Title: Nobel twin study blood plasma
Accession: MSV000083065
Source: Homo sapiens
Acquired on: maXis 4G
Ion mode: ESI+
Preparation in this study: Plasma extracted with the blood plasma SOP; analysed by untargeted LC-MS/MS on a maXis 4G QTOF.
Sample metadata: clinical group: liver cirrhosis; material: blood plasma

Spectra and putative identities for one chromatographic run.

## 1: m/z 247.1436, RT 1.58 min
119.086 5 C9H11+
126.093 5
142.066 6
144.080 10 C10H10N+
146.060 56 C9H8NO+
188.070 100 C11H10NO2+ (C3H9N lost)
189.077 13 C11H11NO2+•
200.089 7
220.083 5
247.145 17 C14H19N2O2+ (precursor)
Call: Ion formula C14H19N2O2+; adduct and structure open. Estimated probability 1.00.

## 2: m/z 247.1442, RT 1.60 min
85.027 19 C4H5O2+
118.065 6 C8H8N+
144.078 8
146.059 54 C9H8NO+
170.060 16 C11H8NO+ (C3H11NO lost)
187.093 9
188.071 100 C11H10NO2+ (C3H9N lost)
189.075 6
193.068 4
247.146 39
Call: Ion formula C14H19N2O2+; adduct and structure open. Class: Carboxylic acids and derivatives. Estimated probability 1.00.

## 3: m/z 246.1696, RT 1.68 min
85.028 47 C4H5O2+
141.957 4
143.022 4
146.061 9
146.996 4
165.005 5
187.096 15 C9H15O4+ (C3H9N lost)
188.068 23
223.031 5
246.170 100 C12H24NO4+ (precursor)
Call: Ion formula C12H24NO4+; adduct and structure open. Estimated probability 0.94.

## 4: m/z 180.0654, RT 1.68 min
77.019 7
105.033 100 C7H5O+ (C2H5NO2 lost)
122.058 7
134.058 12
137.103 12
147.012 9
162.051 9
164.015 8
166.902 8
180.069 23
Call: Ion formula C9H10NO3+; adduct and structure open. Estimated probability 1.00.

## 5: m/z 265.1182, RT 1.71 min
84.043 7 C4H6NO+
91.053 5
129.065 12 C5H9N2O2+
130.049 100 C5H8NO3+
131.052 6
136.076 13 C8H10NO+
147.076 18 C5H11N2O3+
247.107 3 C13H15N2O3+ (H2O lost)
248.094 8
265.118 27 C13H17N2O4+ (precursor)
Call: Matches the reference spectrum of Phenylacetylglutamine. Formula C13H16N2O4, ion [M+H]+, structure NC(=O)CCC(NC(=O)Cc1ccccc1)C(=O)O.

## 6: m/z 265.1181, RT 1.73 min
84.044 7 C4H6NO+
91.054 7 C7H7+ benzyl/tropylium
129.065 15 C5H9N2O2+
130.049 100 C5H8NO3+
131.052 5
136.076 11
147.076 17 C5H11N2O3+
247.106 6 C13H15N2O3+ (H2O lost)
248.092 9
265.118 29 C13H17N2O4+ (precursor)
Call: Neutral formula C13H16N2O4 ([M+H]+); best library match Phenylacetylglutamine, SMILES C(CCC(N)=O)(NC(=O)Cc1ccccc1)C(=O)O.

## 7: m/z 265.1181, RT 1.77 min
84.044 14 C4H6NO+
91.053 6 C7H7+ benzyl/tropylium
129.065 16 C5H9N2O2+
130.050 100 C5H8NO3+
131.052 5
136.075 11 C8H10NO+
147.077 10
247.107 7 C13H15N2O3+ (H2O lost)
248.091 7 C13H14NO4+ (NH3 lost)
265.117 25 C13H17N2O4+ (precursor)
Call: Phenylacetylglutamine, C13H16N2O4, [M+H]+, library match (level 2). SMILES NC(=O)CCC(NC(=O)Cc1ccccc1)C(=O)O

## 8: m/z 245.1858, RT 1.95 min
86.096 100 C5H12N+
87.100 8
132.102 5 C6H14NO2+
199.179 7 C11H23N2O+ (CH2O2 lost)
245.186 60 C12H25N2O3+ (precursor)
Call: C12H24N2O3, seen as [M+H]+. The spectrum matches Leucylleucine, CC(C)CC(N)C(=O)NC(CC(C)C)C(=O)O (MSI level 2). The spectrum does not separate it from H-Leu-Ile-OH (CCC(C)C(NC(=O)C(N)CC(C)C)C(=O)O).

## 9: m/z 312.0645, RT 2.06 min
108.040 6
119.074 6
134.060 27 C8H8NO+
135.065 5
146.069 5
160.087 6 C9H10N3+
161.085 9
198.022 14 C8H8NO3S+
294.051 8
312.065 100 C12H14N3O5S+ (precursor)
Call: Likely formula C12H13N3O5S ([M+H]+, ion C12H14N3O5S+). Estimated probability 0.98.
Ranked candidates for C12H13N3O5S [M+H]+: N4-acetyl-5-hydroxysulfamethoxazole*, CC(=O)Nc1ccc(S(=O)(=O)Nc2cc(CO)on2)cc1: 0.16 | COc1cc(NS(=O)(=O)c2ccc(NC(C)=O)cc2)no1 (in silico): 0.11 | other: 0.73

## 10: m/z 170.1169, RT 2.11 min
83.087 12
107.082 13
108.090 14
109.063 28 C7H9O+ (C2H7NO lost)
125.097 18
126.091 31 C7H12NO+ (C2H4O lost)
142.122 23 C8H16NO+ (CO lost)
153.091 26 C9H13O2+ (NH3 lost)
154.085 22 C8H12NO2+ (CH4 lost)
170.118 100 C9H16NO2+ (precursor)
Call: Ion formula C9H16NO2+; adduct and structure open. Estimated probability 0.98.

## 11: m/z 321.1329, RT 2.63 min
159.043 23 C10H7O2+
177.053 7 C10H9O3+
195.064 4 C10H11O4+
207.065 100 C11H11O4+
208.071 7
273.112 3
275.128 19 C16H19O4+ (CH2O2 lost)
285.111 5 C17H17O4+ (2 H2O lost)
303.123 44
321.133 41 C17H21O6+ (precursor)
Call: [M+H]+, C17H20O6, COc1c(C)c2c(c(O)c1CC=C(C)CCC(=O)O)C(=O)OC2, mycophenolic acid [level 2]

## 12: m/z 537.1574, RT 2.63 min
207.069 8
229.046 11 C11H10NaO4+
340.113 6
343.114 90 C17H20NaO6+
344.117 18
361.124 37 C17H22NaO7+
362.125 8
519.154 7
535.142 16
537.159 100 C23H30NaO13+ (precursor)
Call: Ion formula C23H30NaO13+; adduct and structure open. Estimated probability 0.98.
